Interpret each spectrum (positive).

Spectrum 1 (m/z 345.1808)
70.066, 1.00 [C4H8N+];
95.086, 0.06 [C7H11+];
99.081, 0.06 [C6H11O+];
123.081, 0.09 [C8H11O+];
149.096, 0.06 [C10H13O+];
202.123, 0.70 [C13H16NO+];
230.118, 0.14 [C14H16NO2+];
273.185, 0.09 [C18H25O2+];
291.196, 0.26;
299.092, 0.06
Which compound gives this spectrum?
C19H25N2O4+; most likely C19H24N2O4 as [M+H]+. No structure assigned. Confidence 0.92. It comes off at 718 s.

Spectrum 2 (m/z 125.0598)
55.055, 0.46 [C4H7+];
69.034, 0.10 [C4H5O+];
69.071, 0.25 [C5H9+];
79.055, 0.37 [C6H7+];
81.071, 0.27 [C6H9+];
83.050, 0.19 [C5H7O+];
97.065, 0.22 [C6H9O+];
97.102, 0.20;
107.086, 0.22;
125.060, 1.00 [precursor]
What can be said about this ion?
Composition C7H9O2+; not identified further. Confidence 1.00. It comes off at 718 s.

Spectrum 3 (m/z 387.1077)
103.055, 0.39 [C8H7+];
123.044, 0.39 [C7H7O2+];
149.060, 0.35 [C9H9O2+];
150.068, 0.43 [C9H10O2+•];
193.050, 1.00 [C10H9O4+];
201.055, 0.28 [C12H9O3+];
265.086, 0.36 [C17H13O3+];
323.092, 0.34 [C19H15O5+];
326.079, 0.64 [C18H14O6+•];
351.087, 0.82 [C20H15O6+]
Which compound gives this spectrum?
Formula only (level 4): C20H18O8, [M+H]+. It comes off at 719 s.

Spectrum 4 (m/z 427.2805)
70.066, 0.29 [C4H8N+];
81.071, 0.10 [C6H9+];
99.081, 0.05 [C6H11O+];
116.071, 1.00 [C5H10NO2+];
121.102, 0.02;
168.138, 0.18 [C10H18NO+];
196.134, 0.03;
214.144, 0.66 [C11H20NO3+];
225.110, 0.05 [C7H17N2O6+];
399.065, 0.05
Best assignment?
Composition C22H39N2O6+; not identified further. Likely class: Carboxylic acids and derivatives. Confidence 1.00. It comes off at 719 s.

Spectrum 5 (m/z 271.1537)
93.070, 0.51 [C7H9+];
95.086, 0.76 [C7H11+];
97.065, 0.59 [C6H9O+];
121.065, 0.74 [C8H9O+];
147.117, 0.75 [C11H15+];
165.128, 0.61 [C11H17O+];
217.123, 1.00 [C14H17O2+];
225.103, 0.68;
235.133, 0.58 [C14H19O3+];
253.050, 0.91
What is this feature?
Composition C14H23O5+; not identified further. Another ion of the same compound would help confirm this. Confidence 0.98. It comes off at 720 s.

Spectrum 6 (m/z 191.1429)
99.081, 0.44 [C6H11O+];
107.086, 0.49 [C8H11+];
119.086, 0.45 [C9H11+];
121.102, 0.50 [C9H13+];
131.086, 1.00 [C10H11+];
145.101, 0.78 [C11H13+];
158.109, 0.51 [C12H14+•];
163.059, 0.68;
173.133, 0.66 [C13H17+];
191.143, 0.52 [precursor]
Best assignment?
Composition C13H19O+; not identified further. Confidence 1.00. It comes off at 720 s.

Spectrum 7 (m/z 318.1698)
95.086, 0.02;
121.102, 0.07 [C9H13+];
180.066, 0.05 [C9H10NO3+];
192.066, 0.24 [C10H10NO3+];
206.081, 1.00 [C11H12NO3+];
220.097, 0.89 [C12H14NO3+];
244.097, 0.05 [C14H14NO3+];
258.113, 0.03;
272.092, 0.05;
300.160, 0.24 [C18H22NO3+]
Identity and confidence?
Composition C18H24NO4+; not identified further. Confidence 0.99. It comes off at 720 s.

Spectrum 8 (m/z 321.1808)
81.071, 0.05 [C6H9+];
86.097, 0.44 [C5H12N+];
95.050, 0.04 [C6H7O+];
95.086, 0.05 [C7H11+];
109.065, 0.07 [C7H9O+];
120.081, 0.79 [C8H10N+];
128.107, 1.00 [C7H14NO+];
156.102, 0.06 [C8H14NO2+];
162.092, 0.06 [C10H12NO+];
166.087, 0.43 [C9H12NO2+]
What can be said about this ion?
C17H25N2O4+; most likely C17H24N2O4 as [M+H]+. No structure assigned. Likely class: Carboxylic acids and derivatives. Confidence 0.96. It comes off at 720 s.
Candidates for C17H24N2O4 [M+H]+, with the chance of each: CC(=O)NC(CC(C)C)C(=O)NC(Cc1ccccc1)C(=O)O (0.20); CCC(C)C(NC(C)=O)C(=O)NC(Cc1ccccc1)C(=O)O (in silico) (0.16); not listed (0.64)

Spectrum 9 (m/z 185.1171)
69.071, 1.00 [C5H9+];
81.071, 0.40 [C6H9+];
93.070, 0.68 [C7H9+];
95.086, 0.28 [C7H11+];
97.102, 0.31 [C7H13+];
107.086, 0.30 [C8H11+];
121.102, 0.89 [C9H13+];
139.112, 0.66 [C9H15O+];
149.096, 0.26 [C10H13O+];
167.107, 0.68 [C10H15O2+]
Best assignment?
Composition C10H17O3+; not identified further. Confidence 1.00. It comes off at 721 s.

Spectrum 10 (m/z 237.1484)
105.070, 0.63 [C8H9+];
107.086, 0.59 [C8H11+];
123.081, 0.92 [C8H11O+];
151.076, 0.70 [C9H11O2+];
159.117, 0.75 [C12H15+];
177.128, 0.71 [C12H17O+];
179.107, 0.74 [C11H15O2+];
201.128, 0.57 [C14H17O+];
219.138, 1.00 [C14H19O2+];
237.148, 0.71 [precursor]
Which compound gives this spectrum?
Composition C14H21O3+; not identified further. Confidence 1.00. It comes off at 721 s.

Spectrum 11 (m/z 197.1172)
81.071, 0.15 [C6H9+];
95.086, 0.70 [C7H11+];
109.102, 0.44 [C8H13+];
123.081, 0.17 [C8H11O+];
133.101, 0.19 [C10H13+];
137.060, 0.15 [C8H9O2+];
137.096, 1.00 [C9H13O+];
139.076, 0.25 [C8H11O2+];
151.112, 0.36 [C10H15O+];
179.107, 0.30 [C11H15O2+]
Identity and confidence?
Composition C11H17O3+; not identified further. Confidence 1.00. It comes off at 722 s.

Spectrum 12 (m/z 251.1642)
95.086, 0.60 [C7H11+];
111.045, 1.00 [C6H7O2+];
123.081, 0.55 [C8H11O+];
145.101, 0.65 [C11H13+];
163.112, 0.78 [C11H15O+];
191.107, 0.63 [C12H15O2+];
207.102, 0.52 [C12H15O3+];
233.118, 0.59;
233.154, 0.97 [C15H21O2+];
251.163, 0.91 [precursor]
Best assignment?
C15H23O3+; most likely C15H22O3 as [M+H]+. No structure assigned. Confidence 0.92. It comes off at 722 s.

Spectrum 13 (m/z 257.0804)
95.050, 0.12 [C6H7O+ (piece *c1ccc(O)cc1)];
107.049, 0.18 [C7H7O+];
123.044, 1.00 [C7H7O2+];
135.044, 0.11 [C8H7O2+];
137.023, 0.07 [C7H5O3+];
163.039, 0.55 [C9H7O3+ (piece *C1COc2cc(O)ccc2C1=O)];
193.159, 0.05;
221.154, 0.02;
229.086, 0.03 [C14H13O3+];
257.081, 0.36 [precursor]
Which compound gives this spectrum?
Level 2: Dihydrodaidzein | C15H12O4 | [M+H]+ | O=C1c2ccc(O)cc2OCC1c1ccc(O)cc1. Belongs to Isoflavonoids. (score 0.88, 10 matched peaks). It comes off at 722 s.

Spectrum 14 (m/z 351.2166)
81.071, 0.75 [C6H9+];
107.086, 0.44 [C8H11+];
109.065, 1.00 [C7H9O+];
231.138, 0.50 [C15H19O2+];
247.170, 0.43 [C16H23O2+];
259.133, 0.83;
297.186, 0.70 [C20H25O2+];
315.196, 0.54 [C20H27O3+];
333.206, 0.67 [C20H29O4+];
351.216, 0.60 [precursor]
What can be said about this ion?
Precursor ion composition C20H31O5+; no structure assigned. It comes off at 722 s.

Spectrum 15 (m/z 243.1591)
81.071, 0.44 [C6H9+];
93.071, 0.62 [C7H9+];
107.086, 0.54 [C8H11+];
123.117, 0.46 [C9H15+];
133.101, 0.81 [C10H13+];
151.112, 0.48 [C10H15O+];
161.096, 0.52 [C11H13O+];
165.128, 0.43 [C11H17O+];
179.107, 0.71 [C11H15O2+];
183.138, 1.00 [C11H19O2+]
Identity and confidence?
Ion formula probably C13H23O4+. Confidence 0.73. It comes off at 723 s.

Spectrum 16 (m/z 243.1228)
93.070, 0.39 [C7H9+];
107.086, 0.35 [C8H11+];
123.117, 0.38 [C9H15+];
133.102, 0.72 [C10H13+];
151.112, 0.38 [C10H15O+];
161.096, 0.54 [C11H13O+];
165.128, 0.39 [C11H17O+];
179.107, 0.74 [C11H15O2+];
183.138, 1.00;
207.138, 0.44
Which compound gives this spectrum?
C12H19O5+; most likely C12H18O5 as [M+H]+. No structure assigned. Confidence 0.75. It comes off at 723 s.

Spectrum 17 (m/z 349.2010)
81.071, 0.07 [C6H9+];
229.196, 0.07 [C17H25+];
239.180, 0.13 [C18H23+];
254.090, 0.14;
257.190, 0.66 [C18H25O+];
273.185, 0.11 [C18H25O2+];
285.185, 0.95 [C19H25O2+];
303.196, 1.00 [C19H27O3+];
331.191, 0.18 [C20H27O4+];
349.203, 0.18 [precursor]
What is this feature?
C20H29O5+; most likely C20H28O5 as [M+H]+. No structure assigned. Confidence 0.96. It comes off at 724 s.
Candidates for C20H28O5 [M+H]+, with the chance of each: Gibberellin A53, C=C1CC23CC1(O)CCC2C1(C)CCCC(C)(C(=O)O)C1C3C(=O)O (0.04); C=C1CC23CC1CCC2C1(CO)CCCC(C)(C(=O)O)C1C3C(=O)O (0.04); C=C1CC2(C=O)CC1CCC2C1(C)CCCC(C)(C(=O)O)C1C(=O)O (0.03); not listed (0.89)

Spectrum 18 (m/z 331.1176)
211.076, 0.17 [C14H11O2+];
253.086, 1.00 [C16H13O3+];
254.089, 0.04;
271.097, 0.35 [C16H15O4+];
285.185, 0.03
Best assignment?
C18H19O6+; most likely C18H18O6 as [M+H]+. No structure assigned. Confidence 0.90. It comes off at 724 s.
Candidates for C18H18O6 [M+H]+, with the chance of each: O=C(O)CCc1ccc(O)c(-c2cc(CCC(=O)O)ccc2O)c1 (0.30); O=C(O)CCc1ccc(Oc2cc(CCC(=O)O)ccc2O)cc1 (0.22); not listed (0.48)

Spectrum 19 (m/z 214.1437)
70.066, 0.42 [C4H8N+];
71.086, 0.04 [C5H11+];
81.071, 0.23 [C6H9+];
99.081, 0.07 [C6H11O+];
116.071, 1.00 [C5H10NO2+];
168.139, 0.06 [C10H18NO+];
214.144, 0.07 [precursor]
What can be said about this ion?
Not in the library, but it fragments like a known compound (CCCCCCCCCCCC(=O)N1CCCC1C(=O)O) offset by -84.0939 = -C6H12. Ion C11H20NO3+, neutral C11H19NO3. Reads as C6H12 fewer (shorter chain). The formula is firmer than the structure. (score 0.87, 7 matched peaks). It comes off at 724 s.

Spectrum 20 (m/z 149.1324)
59.050, 0.09;
67.055, 0.12 [C5H7+];
69.071, 0.09 [C5H9+];
73.066, 0.16;
79.055, 0.29 [C6H7+];
81.071, 0.34 [C6H9+];
93.070, 0.60 [C7H9+];
107.086, 0.48 [C8H11+];
121.102, 0.29 [C9H13+];
149.133, 1.00 [precursor]
What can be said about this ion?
Composition C11H17+; not identified further. Confidence 1.00. It comes off at 725 s.

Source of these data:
Organism: Mus musculus
Instrument: Q-Exactive
Study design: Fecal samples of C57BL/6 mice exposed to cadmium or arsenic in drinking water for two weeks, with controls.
This injection: strain: C57BL/6; time: 2 weeks exposure; medium: drinking water; material: feces; method: nanoLC Q-Exactive positive DDA
Dataset: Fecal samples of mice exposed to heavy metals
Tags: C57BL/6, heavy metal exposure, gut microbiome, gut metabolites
